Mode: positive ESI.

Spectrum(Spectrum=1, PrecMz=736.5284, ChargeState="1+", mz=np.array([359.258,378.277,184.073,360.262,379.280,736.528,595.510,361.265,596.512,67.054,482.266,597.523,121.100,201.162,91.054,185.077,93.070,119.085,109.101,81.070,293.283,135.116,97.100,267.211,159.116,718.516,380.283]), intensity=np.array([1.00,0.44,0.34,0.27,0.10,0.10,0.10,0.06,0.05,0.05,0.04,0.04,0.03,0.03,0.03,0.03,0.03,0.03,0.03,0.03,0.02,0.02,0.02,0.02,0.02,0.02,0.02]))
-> Fragments: 378.277 C19H41NO4P+, 359.258 C23H35O3+. Composition C42H75NO7P+; not identified further. Class: Glycerophospholipids. RT = 903 s

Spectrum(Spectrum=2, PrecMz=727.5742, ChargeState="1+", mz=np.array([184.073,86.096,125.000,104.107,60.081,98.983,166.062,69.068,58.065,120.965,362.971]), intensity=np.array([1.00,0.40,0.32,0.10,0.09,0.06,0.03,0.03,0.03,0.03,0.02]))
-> Peaks explained: 125.000 C2H6O4P+, 104.107 C5H14NO+, 86.096 C5H12N+, 60.081 C3H10N+. Fragments are those of a sphingomyelin. Mass fits SM 36:3;O2, C41H79N2O6P, as [M+H]+. RT = 854 s

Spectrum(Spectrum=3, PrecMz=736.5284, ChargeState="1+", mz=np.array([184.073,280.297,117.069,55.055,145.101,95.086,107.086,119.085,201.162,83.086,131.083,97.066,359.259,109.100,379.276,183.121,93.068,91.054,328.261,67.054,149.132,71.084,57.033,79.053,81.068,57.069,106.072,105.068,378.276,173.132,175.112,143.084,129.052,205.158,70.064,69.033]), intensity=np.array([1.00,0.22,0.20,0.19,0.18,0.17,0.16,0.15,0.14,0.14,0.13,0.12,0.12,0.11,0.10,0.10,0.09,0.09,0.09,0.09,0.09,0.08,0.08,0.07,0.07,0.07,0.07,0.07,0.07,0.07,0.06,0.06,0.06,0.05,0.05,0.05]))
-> Main product ions: 117.069 C9H9+, 55.055 C4H7+. Lipid: PC O-34:6 (C42H74NO7P, [M+H]+). Only the total of carbons and double bonds is known. RT = 845 s

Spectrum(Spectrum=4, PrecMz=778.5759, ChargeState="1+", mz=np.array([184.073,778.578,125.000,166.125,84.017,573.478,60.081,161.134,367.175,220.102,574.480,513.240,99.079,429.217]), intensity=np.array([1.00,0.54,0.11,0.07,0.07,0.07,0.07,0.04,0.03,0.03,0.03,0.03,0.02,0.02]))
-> Fragment formulas: 125.000 C2H6O4P+, 60.081 C3H10N+. Composition C45H81NO7P+; not identified further. Class: Glycerophospholipids. RT = 635 s

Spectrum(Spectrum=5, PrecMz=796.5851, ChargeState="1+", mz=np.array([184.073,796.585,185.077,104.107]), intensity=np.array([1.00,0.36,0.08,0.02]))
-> Best ion formula, uncertain: C45H83NO8P+. RT = 791 s

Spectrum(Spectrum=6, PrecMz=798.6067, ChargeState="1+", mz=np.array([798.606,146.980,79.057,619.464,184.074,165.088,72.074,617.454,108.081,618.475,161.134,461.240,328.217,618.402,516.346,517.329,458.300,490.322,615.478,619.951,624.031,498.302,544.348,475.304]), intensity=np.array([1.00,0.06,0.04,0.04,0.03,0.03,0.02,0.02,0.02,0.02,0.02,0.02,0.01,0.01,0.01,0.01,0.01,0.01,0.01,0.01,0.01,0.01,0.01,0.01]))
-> Not annotated. RT = 650 s

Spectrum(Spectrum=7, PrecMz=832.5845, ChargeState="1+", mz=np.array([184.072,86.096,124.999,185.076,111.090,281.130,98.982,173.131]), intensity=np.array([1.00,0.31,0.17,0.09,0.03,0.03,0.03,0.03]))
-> Fragments: 124.999 C2H6O4P+, 86.096 C5H12N+. [M+H]+ of PC 40:7, C48H82NO8P (rule-based lipid annotation). RT = 803 s

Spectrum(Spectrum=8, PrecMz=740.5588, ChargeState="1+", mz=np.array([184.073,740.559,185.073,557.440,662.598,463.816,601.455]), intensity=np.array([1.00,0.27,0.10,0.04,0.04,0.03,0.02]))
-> [M+H]+ of PC O-34:4, C42H78NO7P (rule-based lipid annotation). RT = 833 s

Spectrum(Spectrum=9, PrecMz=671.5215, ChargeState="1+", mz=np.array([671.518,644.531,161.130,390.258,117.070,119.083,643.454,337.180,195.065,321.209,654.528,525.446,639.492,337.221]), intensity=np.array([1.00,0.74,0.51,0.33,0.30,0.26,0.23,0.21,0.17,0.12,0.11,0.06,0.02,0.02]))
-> Not annotated. RT = 658 s

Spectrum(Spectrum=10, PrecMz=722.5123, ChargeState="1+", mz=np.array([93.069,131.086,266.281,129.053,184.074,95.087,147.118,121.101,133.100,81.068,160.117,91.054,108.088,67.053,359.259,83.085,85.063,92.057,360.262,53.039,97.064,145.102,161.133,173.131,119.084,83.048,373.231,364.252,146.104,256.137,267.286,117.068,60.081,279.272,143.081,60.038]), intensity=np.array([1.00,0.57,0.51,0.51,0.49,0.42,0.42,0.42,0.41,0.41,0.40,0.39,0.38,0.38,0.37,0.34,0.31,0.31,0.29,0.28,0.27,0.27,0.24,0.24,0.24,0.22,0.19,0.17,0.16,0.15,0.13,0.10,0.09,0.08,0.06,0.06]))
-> Peaks explained: 359.259 C23H35O3+, 131.086 C10H11+, 121.101 C9H13+, 93.069 C7H9+, 91.054 C7H7+, 67.053 C5H7+. Composition C41H73NO7P+; not identified further. Class: Glycerophospholipids. RT = 732 s

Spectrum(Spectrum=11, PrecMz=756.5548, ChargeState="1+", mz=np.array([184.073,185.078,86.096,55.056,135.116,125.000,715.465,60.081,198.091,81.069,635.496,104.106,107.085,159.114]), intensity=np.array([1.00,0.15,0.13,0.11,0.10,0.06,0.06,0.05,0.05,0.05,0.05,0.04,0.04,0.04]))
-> Peaks explained: 198.091 C13H12NO+, 125.000 C2H6O4P+, 104.106 C5H14NO+, 86.096 C5H12N+, 81.069 C6H9+, 60.081 C3H10N+. phosphatidylcholine; PC 34:3; C42H78NO8P; [M+H]+. RT = 823 s

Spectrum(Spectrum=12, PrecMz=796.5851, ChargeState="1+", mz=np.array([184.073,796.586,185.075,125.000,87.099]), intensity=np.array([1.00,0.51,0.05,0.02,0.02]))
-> Composition C45H83NO8P+; not identified further. Class: Glycerophospholipids. RT = 742 s

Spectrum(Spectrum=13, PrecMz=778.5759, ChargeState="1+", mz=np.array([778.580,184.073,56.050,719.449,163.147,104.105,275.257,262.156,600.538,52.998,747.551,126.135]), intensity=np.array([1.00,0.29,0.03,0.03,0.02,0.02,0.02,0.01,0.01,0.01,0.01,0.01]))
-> Unknown. RT = 642 s

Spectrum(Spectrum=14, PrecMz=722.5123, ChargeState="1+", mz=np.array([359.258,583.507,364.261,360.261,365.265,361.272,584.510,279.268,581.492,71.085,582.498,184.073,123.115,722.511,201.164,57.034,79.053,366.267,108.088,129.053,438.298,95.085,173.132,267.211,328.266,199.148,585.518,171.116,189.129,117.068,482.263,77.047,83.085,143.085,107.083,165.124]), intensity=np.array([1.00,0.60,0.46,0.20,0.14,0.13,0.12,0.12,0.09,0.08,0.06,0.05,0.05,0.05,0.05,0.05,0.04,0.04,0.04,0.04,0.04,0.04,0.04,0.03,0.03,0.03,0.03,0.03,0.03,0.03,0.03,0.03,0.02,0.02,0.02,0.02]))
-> Fragment formulas: 583.507 C39H67O3+, 364.261 C18H39NO4P+, 361.272 C23H37O3+, 359.258 C23H35O3+. Composition C41H73NO7P+; not identified further. Class: Glycerophospholipids. RT = 860 s

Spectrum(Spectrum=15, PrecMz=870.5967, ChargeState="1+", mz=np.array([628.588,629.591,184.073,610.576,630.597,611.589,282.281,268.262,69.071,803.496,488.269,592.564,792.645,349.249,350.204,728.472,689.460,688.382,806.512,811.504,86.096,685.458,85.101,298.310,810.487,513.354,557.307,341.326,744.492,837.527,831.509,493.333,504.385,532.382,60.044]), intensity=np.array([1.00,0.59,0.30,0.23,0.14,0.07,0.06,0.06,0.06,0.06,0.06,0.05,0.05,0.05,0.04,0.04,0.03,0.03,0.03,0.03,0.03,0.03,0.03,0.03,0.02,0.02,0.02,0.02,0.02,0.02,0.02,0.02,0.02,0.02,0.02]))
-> Not annotated. RT = 410 s

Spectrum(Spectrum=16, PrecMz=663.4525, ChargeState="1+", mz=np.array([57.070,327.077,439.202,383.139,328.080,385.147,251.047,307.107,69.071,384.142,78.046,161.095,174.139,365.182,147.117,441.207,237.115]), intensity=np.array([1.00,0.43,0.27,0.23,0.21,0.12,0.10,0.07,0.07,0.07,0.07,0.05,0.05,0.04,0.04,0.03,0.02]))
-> Assigned ions: 439.202 C26H32O4P+, 327.077 C18H16O4P+, 57.070 C4H9+. Likely formula C42H63O4P ([M+H]+, ion C42H64O4P+). RT = 717 s.
Candidates for C42H63O4P [M+H]+, with the chance of each: Tris(2,4-di-tert-butylphenyl)phosphate, CC(C)(C)c1ccc(OP(=O)(Oc2ccc(C(C)(C)C)cc2C(C)(C)C)Oc2ccc(C(C)(C)C)cc2C(C)(C)C)c(C(C)(C)C)c1 (0.45) | tris[2-(2,4,4-trimethylpentan-2-yl)phenyl] phosphate, CC(C)(C)CC(C)(C)c1ccccc1OP(=O)(Oc1ccccc1C(C)(C)CC(C)(C)C)Oc1ccccc1C(C)(C)CC(C)(C)C (0.05) | not listed (0.50)

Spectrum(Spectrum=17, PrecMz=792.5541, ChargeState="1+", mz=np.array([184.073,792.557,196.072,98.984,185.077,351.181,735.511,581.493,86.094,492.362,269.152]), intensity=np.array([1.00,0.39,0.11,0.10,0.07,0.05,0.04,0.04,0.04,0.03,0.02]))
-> Assigned ions: 196.072 C6H15NO4P+, 98.984 H4O4P+. Composition C45H79NO8P+; not identified further. RT = 690 s

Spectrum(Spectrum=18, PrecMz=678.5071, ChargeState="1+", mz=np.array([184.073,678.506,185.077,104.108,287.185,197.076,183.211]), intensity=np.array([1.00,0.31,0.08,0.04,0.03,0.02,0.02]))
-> phosphatidylcholine; PC 28:0; C36H72NO8P; [M+H]+. RT = 443 s

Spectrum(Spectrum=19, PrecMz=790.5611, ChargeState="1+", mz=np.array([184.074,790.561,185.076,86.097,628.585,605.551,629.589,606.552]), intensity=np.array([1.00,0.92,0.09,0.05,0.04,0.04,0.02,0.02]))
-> Assigned ions: 628.585 C38H78NO5+, 86.097 C5H12N+. Likely formula C42H80NO10P ([M+H]+, ion C42H81NO10P+). Class: Glycerophospholipids. RT = 489 s

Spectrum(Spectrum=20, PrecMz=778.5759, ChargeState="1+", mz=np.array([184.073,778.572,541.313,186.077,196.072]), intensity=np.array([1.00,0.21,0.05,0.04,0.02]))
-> Composition C45H81NO7P+; not identified further. RT = 766 s

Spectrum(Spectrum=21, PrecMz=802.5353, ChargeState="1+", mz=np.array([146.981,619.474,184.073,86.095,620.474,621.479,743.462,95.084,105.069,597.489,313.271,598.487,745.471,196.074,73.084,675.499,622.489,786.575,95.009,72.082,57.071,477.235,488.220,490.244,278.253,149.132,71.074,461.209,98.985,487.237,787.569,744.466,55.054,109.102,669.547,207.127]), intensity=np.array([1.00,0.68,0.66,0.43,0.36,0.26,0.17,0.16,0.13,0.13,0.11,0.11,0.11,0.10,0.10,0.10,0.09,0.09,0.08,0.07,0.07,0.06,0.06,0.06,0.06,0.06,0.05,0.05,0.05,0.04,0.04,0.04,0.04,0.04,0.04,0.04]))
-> Main product ions: 743.462 C41H69NaO8P+, 620.474 C35H68NNaO4P+, 619.474 C41H63O4+, 146.981 C2H5NaO4P+, 105.069 C8H9+, 86.095 C5H12N+. Likely formula C44H78NO8P ([M+Na]+, ion C44H78NNaO8P+). Class: Glycerophospholipids. RT = 689 s

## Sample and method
Organism or sample type: Tunicata
Mass spectrometer: 6545 Q-TOF LC/MS
Preparation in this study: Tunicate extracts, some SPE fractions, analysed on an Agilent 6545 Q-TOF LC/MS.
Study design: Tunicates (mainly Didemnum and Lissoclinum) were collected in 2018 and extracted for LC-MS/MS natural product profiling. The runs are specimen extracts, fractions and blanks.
Method: Agilent 6545 Q-TOF LC/MS
Material: tunicate
Project: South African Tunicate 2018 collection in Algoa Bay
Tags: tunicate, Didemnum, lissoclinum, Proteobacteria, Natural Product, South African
